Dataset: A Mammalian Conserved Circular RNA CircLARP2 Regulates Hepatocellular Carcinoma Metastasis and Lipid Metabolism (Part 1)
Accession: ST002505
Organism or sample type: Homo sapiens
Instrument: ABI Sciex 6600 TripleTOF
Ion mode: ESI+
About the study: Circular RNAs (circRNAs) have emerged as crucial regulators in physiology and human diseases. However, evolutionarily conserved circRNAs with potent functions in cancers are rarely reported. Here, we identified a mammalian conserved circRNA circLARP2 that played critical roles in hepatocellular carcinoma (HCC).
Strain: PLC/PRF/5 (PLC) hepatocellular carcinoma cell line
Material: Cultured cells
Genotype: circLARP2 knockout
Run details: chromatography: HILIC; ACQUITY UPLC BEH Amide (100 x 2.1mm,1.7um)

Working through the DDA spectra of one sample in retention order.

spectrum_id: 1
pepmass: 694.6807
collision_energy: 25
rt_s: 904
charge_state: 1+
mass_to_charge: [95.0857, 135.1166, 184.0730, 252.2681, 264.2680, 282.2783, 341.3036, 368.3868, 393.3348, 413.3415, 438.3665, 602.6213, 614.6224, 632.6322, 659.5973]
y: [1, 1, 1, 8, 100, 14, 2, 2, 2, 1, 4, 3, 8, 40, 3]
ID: No annotation.

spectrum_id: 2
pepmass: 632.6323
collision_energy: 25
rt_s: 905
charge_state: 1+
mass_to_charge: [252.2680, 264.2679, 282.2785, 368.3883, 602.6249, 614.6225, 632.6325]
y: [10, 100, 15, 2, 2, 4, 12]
annotation: ["C17H34N+", "C18H34N+", "C18H36NO+", null, null, null, "C42H82NO2+ (precursor)"]
ID: Ion formula C42H82NO2+; adduct and structure open. Confidence 1.00.

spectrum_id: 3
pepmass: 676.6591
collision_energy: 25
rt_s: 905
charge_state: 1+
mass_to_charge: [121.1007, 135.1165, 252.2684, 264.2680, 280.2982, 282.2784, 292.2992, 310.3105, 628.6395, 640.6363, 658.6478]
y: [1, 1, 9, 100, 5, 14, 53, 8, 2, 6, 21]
annotation: [null, null, "C17H34N+", "C18H34N+", null, "C18H36NO+", "C20H38N+", "C20H40NO+", null, null, null]
ID: Lipid: Cer 44:2;O2 (C44H85NO3, [M+H]+).

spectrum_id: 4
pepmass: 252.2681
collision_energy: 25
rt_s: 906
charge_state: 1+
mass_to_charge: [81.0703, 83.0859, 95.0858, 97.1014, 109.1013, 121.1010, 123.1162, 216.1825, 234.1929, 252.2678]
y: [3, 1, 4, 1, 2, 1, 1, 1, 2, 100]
annotation: ["C6H9+", "C6H11+", "C7H11+", "C7H13+", "C8H13+", "C9H13+", "C9H15+", null, null, "C17H34N+ (precursor)"]
ID: Ion formula C17H34N+; adduct and structure open. Confidence 0.99.

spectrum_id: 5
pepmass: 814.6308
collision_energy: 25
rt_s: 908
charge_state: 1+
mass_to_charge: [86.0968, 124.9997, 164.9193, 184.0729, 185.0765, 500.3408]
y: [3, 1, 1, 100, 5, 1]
annotation: [null, null, null, "C5H15NO4P+", null, null]
ID: Lipid: PC 38:2 (C46H88NO8P, [M+H]+).

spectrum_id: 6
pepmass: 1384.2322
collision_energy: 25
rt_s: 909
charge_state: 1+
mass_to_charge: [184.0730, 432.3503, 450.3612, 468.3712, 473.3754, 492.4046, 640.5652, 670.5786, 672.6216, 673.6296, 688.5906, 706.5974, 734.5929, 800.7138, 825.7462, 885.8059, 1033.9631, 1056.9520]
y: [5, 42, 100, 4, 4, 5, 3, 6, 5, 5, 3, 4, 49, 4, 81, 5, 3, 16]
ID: No confident match or formula.

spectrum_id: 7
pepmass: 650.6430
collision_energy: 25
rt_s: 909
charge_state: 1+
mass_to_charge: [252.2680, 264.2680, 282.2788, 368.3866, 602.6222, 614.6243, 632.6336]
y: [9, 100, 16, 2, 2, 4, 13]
annotation: ["C17H34N+", "C18H34N+", "C18H36NO+", null, null, "C42H80NO+ loss of 2 H2O", "C42H82NO2+ loss of H2O"]
ID: Fragments are those of a ceramide. Mass fits Cer 18:1;O2/24:0, C42H83NO3, as [M+H]+.

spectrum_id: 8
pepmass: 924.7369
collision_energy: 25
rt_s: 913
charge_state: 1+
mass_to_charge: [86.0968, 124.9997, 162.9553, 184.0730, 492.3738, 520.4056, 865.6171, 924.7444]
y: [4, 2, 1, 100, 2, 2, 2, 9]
annotation: ["C5H12N+", null, null, "C5H15NO4P+", null, null, null, "C54H103NO8P+ (precursor)"]
ID: Level 3: PC 46:3 | C54H102NO8P | [M+H]+.

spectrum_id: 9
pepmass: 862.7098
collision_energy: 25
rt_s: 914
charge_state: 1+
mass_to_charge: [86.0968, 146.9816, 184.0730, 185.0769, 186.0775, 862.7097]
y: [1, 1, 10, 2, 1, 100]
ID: No confident match or formula.

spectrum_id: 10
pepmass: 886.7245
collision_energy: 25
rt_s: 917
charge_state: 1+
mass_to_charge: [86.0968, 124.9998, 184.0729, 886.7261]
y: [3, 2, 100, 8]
annotation: [null, null, "C5H15NO4P+", "C51H101NO8P+ (precursor)"]
ID: [M+H]+ of PC 43:1, C51H100NO8P. Confidence 0.93.

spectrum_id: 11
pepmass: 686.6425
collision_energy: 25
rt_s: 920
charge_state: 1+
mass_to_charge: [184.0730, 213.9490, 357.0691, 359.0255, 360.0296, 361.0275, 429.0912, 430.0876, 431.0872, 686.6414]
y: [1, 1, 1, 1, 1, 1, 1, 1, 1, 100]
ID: Not annotated.

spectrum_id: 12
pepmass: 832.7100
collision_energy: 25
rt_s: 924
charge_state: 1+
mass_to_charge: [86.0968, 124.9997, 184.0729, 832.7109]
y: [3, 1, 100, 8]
annotation: [null, null, "C5H15NO4P+", "C48H99NO7P+ (precursor)"]
ID: [M+H]+ of PC O-40:0, C48H98NO7P. Confidence 0.99.
